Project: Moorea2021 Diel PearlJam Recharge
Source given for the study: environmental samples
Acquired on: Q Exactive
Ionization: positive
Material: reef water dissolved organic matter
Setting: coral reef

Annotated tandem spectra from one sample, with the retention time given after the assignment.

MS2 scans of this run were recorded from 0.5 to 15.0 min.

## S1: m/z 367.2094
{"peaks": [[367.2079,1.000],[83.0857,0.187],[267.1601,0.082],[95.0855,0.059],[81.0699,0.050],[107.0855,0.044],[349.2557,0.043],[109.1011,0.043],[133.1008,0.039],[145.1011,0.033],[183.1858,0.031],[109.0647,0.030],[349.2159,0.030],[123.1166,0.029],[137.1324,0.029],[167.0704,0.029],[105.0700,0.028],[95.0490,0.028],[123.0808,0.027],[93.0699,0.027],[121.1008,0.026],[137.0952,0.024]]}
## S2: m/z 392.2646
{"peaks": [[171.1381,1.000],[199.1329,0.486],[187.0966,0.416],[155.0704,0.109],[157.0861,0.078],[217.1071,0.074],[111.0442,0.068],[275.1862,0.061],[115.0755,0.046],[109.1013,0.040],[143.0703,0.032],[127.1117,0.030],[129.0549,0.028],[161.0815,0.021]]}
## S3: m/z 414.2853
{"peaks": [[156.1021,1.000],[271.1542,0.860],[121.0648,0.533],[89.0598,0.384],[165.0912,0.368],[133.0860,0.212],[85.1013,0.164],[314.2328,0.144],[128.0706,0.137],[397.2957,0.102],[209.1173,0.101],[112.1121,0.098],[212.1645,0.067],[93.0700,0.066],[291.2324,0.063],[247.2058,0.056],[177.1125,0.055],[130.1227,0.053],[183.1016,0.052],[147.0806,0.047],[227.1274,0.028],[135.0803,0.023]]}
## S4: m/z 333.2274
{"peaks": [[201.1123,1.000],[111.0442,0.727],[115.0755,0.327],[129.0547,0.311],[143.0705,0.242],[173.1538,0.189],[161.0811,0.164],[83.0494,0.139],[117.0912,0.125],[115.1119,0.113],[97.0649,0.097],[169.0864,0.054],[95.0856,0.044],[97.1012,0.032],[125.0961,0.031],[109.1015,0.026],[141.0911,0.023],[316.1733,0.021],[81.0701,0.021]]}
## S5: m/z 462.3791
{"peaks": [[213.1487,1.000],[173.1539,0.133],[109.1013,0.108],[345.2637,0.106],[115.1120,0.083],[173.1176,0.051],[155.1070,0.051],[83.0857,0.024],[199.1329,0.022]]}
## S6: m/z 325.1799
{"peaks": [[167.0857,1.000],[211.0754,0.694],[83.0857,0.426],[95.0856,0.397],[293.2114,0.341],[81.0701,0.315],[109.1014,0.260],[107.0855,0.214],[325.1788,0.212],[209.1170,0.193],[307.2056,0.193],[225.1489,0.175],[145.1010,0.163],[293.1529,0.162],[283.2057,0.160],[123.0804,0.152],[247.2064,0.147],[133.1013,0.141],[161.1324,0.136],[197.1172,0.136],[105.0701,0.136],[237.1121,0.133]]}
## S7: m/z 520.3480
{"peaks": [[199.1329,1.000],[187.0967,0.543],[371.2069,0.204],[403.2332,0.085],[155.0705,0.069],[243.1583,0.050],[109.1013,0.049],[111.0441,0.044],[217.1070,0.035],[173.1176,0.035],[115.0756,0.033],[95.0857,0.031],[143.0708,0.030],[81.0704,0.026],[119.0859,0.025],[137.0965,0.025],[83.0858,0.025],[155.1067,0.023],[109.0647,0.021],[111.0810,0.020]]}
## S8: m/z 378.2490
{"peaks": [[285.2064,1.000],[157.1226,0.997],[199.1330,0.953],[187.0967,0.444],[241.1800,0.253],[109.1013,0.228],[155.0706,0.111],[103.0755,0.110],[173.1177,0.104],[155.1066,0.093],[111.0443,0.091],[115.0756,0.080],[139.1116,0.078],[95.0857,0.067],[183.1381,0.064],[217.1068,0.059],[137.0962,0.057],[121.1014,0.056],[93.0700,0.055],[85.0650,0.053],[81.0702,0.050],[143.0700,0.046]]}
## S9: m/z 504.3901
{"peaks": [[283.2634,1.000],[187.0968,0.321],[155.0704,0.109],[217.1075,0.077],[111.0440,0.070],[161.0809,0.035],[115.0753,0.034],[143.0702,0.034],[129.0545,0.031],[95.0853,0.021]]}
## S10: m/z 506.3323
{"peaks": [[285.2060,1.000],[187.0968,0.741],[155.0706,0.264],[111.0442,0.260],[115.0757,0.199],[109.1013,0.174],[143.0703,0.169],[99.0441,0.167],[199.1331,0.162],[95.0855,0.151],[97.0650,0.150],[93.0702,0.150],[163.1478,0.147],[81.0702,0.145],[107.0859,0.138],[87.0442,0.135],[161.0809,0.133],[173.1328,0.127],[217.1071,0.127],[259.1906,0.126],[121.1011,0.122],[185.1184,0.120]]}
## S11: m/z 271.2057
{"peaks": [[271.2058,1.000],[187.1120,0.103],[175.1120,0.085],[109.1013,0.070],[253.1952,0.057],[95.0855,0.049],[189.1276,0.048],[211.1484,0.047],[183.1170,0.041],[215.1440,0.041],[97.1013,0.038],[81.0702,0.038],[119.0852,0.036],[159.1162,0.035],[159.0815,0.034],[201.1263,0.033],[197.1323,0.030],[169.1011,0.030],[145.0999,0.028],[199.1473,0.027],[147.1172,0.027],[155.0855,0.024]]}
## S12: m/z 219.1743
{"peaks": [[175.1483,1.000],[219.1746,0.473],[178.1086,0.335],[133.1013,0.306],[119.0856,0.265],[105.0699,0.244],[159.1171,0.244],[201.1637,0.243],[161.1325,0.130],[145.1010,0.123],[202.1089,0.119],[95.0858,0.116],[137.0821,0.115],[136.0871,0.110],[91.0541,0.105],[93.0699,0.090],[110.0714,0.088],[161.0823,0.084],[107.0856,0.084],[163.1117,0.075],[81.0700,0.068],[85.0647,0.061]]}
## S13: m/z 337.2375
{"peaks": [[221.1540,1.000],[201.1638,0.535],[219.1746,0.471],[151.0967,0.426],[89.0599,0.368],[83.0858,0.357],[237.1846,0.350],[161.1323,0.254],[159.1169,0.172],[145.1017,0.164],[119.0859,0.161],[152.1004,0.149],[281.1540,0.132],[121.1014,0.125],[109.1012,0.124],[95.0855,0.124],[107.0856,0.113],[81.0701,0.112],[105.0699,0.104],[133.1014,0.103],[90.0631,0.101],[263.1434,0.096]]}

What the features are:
S1 (367.2094): C18H32NaO6+; most likely C18H32O6 as [M+Na]+. No structure assigned. Class: Fatty Acyls. Another ion of the same compound would help confirm this. Confidence 0.92. RT 10.5 min.
Fragment ions: 367.2079 = C18H32NaO6+ (precursor); 267.1601 = C15H23O4+; 167.0704 = C9H11O3+; 145.1011 = C11H13+; 137.1324 = C10H17+; 137.0952 = C9H13O+; 133.1008 = C10H13+; 123.1166 = C9H15+; 123.0808 = C8H11O+; 121.1008 = C9H13+; 109.1011 = C8H13+; 109.0647 = C7H9O+; 107.0855 = C8H11+; 105.0700 = C8H9+; 95.0855 = C7H11+; 95.0490 = C6H7O+; 93.0699 = C7H9+; 83.0857 = C6H11+; 81.0699 = C6H9+
S2 (392.2646): C19H38NO7+; most likely C19H34O7 as [M+NH4]+. No structure assigned. RT 10.5 min.
Fragment ions: 275.1862 = C14H27O5+; 217.1071 = C10H17O5+; 199.1329 = C11H19O3+; 187.0966 = C9H15O4+; 171.1381 = C10H19O2+; 157.0861 = C8H13O3+; 155.0704 = C8H11O3+; 115.0755 = C6H11O2+; 111.0442 = C6H7O2+; 109.1013 = C8H13+
S3 (414.2853): The ion is C22H40NO6+. RT 10.8 min.
Fragment ions: 314.2328 = C17H32NO4+; 291.2324 = C19H31O2+; 271.1542 = C14H23O5+; 247.2058 = C17H27O+; 212.1645 = C12H22NO2+; 209.1173 = C12H17O3+; 183.1016 = C10H15O3+; 165.0912 = C10H13O2+; 156.1021 = C8H14NO2+; 147.0806 = C10H11O+; 121.0648 = C8H9O+; 93.0700 = C7H9+; 85.1013 = C6H13+
S4 (333.2274): C17H33O6+; most likely C17H32O6 as [M+H]+. No structure assigned. Confidence 0.98. RT 10.3 min.
Fragment ions: 201.1123 = C10H17O4+; 173.1538 = C10H21O2+; 169.0864 = C9H13O3+; 161.0811 = C7H13O4+; 143.0705 = C7H11O3+; 129.0547 = C6H9O3+; 117.0912 = C6H13O2+; 115.1119 = C7H15O+; 115.0755 = C6H11O2+; 111.0442 = C6H7O2+; 97.0649 = C6H9O+; 95.0856 = C7H11+; 83.0494 = C5H7O+
S5 (462.3791): Tentative composition C25H52NO6+. RT 11.4 min.
Fragment ions: 345.2637 = C19H37O5+; 213.1487 = C12H21O3+; 173.1539 = C10H21O2+; 173.1176 = C9H17O3+; 155.1070 = C9H15O2+; 115.1120 = C7H15O+; 109.1013 = C8H13+
S6 (325.1799): The ion is C21H25O3+. Confidence 0.94. RT 10.8 min.
Fragment ions: 325.1788 = C21H25O3+ (precursor); 293.1529 = C20H21O2+ loss of CH4O; 225.1489 = C13H21O3+; 211.0754 = C14H11O2+; 209.1170 = C12H17O3+; 197.1172 = C11H17O3+; 167.0857 = C13H11+; 161.1324 = C12H17+; 145.1010 = C11H13+; 133.1013 = C10H13+; 123.0804 = C8H11O+; 109.1014 = C8H13+; 107.0855 = C8H11+; 105.0701 = C8H9+; 95.0856 = C7H11+; 83.0857 = C6H11+; 81.0701 = C6H9+
S7 (520.3480): C26H50NO9+; most likely C26H46O9 as [M+NH4]+. No structure assigned. RT 10.6 min.
Fragment ions: 403.2332 = C20H35O8+; 243.1583 = C13H23O4+; 199.1329 = C11H19O3+; 187.0967 = C9H15O4+; 155.0705 = C8H11O3+; 111.0441 = C6H7O2+; 109.1013 = C8H13+
S8 (378.2490): C18H36NO7+; most likely C18H32O7 as [M+NH4]+. No structure assigned. Class: Fatty Acyls. Confidence 0.98. RT 10.2 min.
Fragment ions: 285.2064 = C16H29O4+ loss of C2H7NO3; 241.1800 = C14H25O3+; 217.1068 = C10H17O5+; 199.1330 = C11H19O3+; 187.0967 = C9H15O4+; 183.1381 = C11H19O2+; 173.1177 = C9H17O3+; 157.1226 = C9H17O2+; 155.1066 = C9H15O2+; 155.0706 = C8H11O3+; 143.0700 = C7H11O3+; 139.1116 = C9H15O+; 137.0962 = C9H13O+; 121.1014 = C9H13+; 115.0756 = C6H11O2+; 111.0443 = C6H7O2+; 109.1013 = C8H13+; 103.0755 = C5H11O2+; 95.0857 = C7H11+; 93.0700 = C7H9+; 85.0650 = C5H9O+; 81.0702 = C6H9+
S9 (504.3901): The ion is C27H54NO7+. Class: Fatty Acyls. Confidence 1.00. RT 11.9 min.
Fragment ions: 283.2634 = C18H35O2+; 217.1075 = C10H17O5+; 187.0968 = C9H15O4+; 155.0704 = C8H11O3+; 111.0440 = C6H7O2+
S10 (506.3323): C25H48NO9+; most likely C25H44O9 as [M+NH4]+. No structure assigned. Confidence 0.97. RT 10.7 min.
Fragment ions: 285.2060 = C16H29O4+; 259.1906 = C14H27O4+; 217.1071 = C10H17O5+; 199.1331 = C11H19O3+; 187.0968 = C9H15O4+; 185.1184 = C10H17O3+; 173.1328 = C13H17+; 163.1478 = C12H19+; 161.0809 = C7H13O4+; 155.0706 = C8H11O3+; 143.0703 = C7H11O3+; 121.1011 = C9H13+; 115.0757 = C6H11O2+; 111.0442 = C6H7O2+; 109.1013 = C8H13+; 107.0859 = C8H11+; 99.0441 = C5H7O2+; 97.0650 = C6H9O+; 95.0855 = C7H11+; 93.0702 = C7H9+; 87.0442 = C4H7O2+; 81.0702 = C6H9+
S11 (271.2057): The ion is C19H27O+. RT 11.0 min.
Fragment ions: 271.2058 = C19H27O+ (precursor); 253.1952 = C19H25+ loss of H2O; 215.1440 = C15H19O+ loss of C4H8; 211.1484 = C16H19+ loss of C3H8O; 199.1473 = C15H19+ loss of C4H8O; 197.1323 = C15H17+ loss of C4H10O; 189.1276 = C13H17O+ loss of C6H10; 187.1120 = C13H15O+ loss of C6H12; 183.1170 = C14H15+ loss of C5H12O; 175.1120 = C12H15O+ loss of C7H12; 169.1011 = C13H13+; 159.1162 = C12H15+; 159.0815 = C11H11O+; 155.0855 = C12H11+; 147.1172 = C11H15+; 119.0852 = C9H11+; 109.1013 = C8H13+; 97.1013 = C7H13+; 95.0855 = C7H11+; 81.0702 = C6H9+
S12 (219.1743): The ion is C15H23O+. RT 11.2 min.
Fragment ions: 219.1746 = C15H23O+ (precursor); 201.1637 = C15H21+ loss of H2O; 175.1483 = C13H19+ loss of C2H4O; 163.1117 = C11H15O+ loss of C4H8; 161.1325 = C12H17+ loss of C3H6O; 159.1171 = C12H15+ loss of C3H8O; 145.1010 = C11H13+ loss of C4H10O; 133.1013 = C10H13+ loss of C5H10O; 119.0856 = C9H11+; 107.0856 = C8H11+; 105.0699 = C8H9+; 95.0858 = C7H11+; 93.0699 = C7H9+; 91.0541 = C7H7+; 85.0647 = C5H9O+; 81.0700 = C6H9+
S13 (337.2375): C20H33O4+; most likely C20H32O4 as [M+H]+. No structure assigned. Confidence 0.95. RT 11.0 min.
Fragment ions: 237.1846 = C15H25O2+; 221.1540 = C14H21O2+; 219.1746 = C15H23O+; 201.1638 = C15H21+; 161.1323 = C12H17+; 159.1169 = C12H15+; 151.0967 = C6H15O4+; 145.1017 = C11H13+; 133.1014 = C10H13+; 121.1014 = C9H13+; 119.0859 = C9H11+; 109.1012 = C8H13+; 107.0856 = C8H11+; 105.0699 = C8H9+; 95.0855 = C7H11+; 83.0858 = C6H11+; 81.0701 = C6H9+
